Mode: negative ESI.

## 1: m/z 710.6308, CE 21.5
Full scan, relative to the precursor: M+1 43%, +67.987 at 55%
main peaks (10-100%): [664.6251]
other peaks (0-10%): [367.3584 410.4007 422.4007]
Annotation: The ion is C43H84NO6-. Likely class: Sphingolipids. (p = 1.00). Retention time: 1369 s.

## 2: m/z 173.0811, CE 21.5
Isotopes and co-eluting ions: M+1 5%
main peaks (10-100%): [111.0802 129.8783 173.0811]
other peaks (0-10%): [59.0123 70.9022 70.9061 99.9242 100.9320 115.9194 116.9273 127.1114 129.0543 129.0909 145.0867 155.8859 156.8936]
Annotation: Unknown. Retention time: 1407 s.

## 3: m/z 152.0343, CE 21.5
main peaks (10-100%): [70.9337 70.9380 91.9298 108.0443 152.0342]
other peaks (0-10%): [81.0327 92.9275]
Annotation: Unassigned. Retention time: 1435 s.

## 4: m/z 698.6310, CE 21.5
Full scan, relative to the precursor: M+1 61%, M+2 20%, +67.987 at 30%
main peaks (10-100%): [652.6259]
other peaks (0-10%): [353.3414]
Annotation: The ion is C42H84NO6-. (p = 1.00). Retention time: 1361 s.

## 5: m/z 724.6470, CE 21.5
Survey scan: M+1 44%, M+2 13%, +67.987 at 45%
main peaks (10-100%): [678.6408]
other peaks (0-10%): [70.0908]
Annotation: The ion is C44H86NO6-. Likely class: Sphingolipids. (p = 1.00). Retention time: 1431 s.

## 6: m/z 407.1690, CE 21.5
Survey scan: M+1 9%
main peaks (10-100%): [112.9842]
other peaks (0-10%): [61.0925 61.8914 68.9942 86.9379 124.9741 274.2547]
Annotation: Unknown. Retention time: 1365 s.

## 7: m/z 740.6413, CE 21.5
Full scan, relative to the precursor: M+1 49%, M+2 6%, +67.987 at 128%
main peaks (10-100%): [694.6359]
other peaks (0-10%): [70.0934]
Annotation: The ion is C44H86NO7-. Likely class: Sphingolipids. (p = 0.93). Retention time: 1385 s.

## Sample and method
Organism: Solanum lycopersicum
Mass spectrometer: Thermo Q Exactive Plus Orbitrap
Study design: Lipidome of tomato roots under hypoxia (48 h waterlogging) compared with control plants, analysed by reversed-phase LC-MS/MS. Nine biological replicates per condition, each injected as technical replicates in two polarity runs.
Strain: Moneymaker
Treatment: control (no waterlogging)
Extract: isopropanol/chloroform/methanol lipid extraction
Material: roots
Method: C30 reversed phase, negative mode
Data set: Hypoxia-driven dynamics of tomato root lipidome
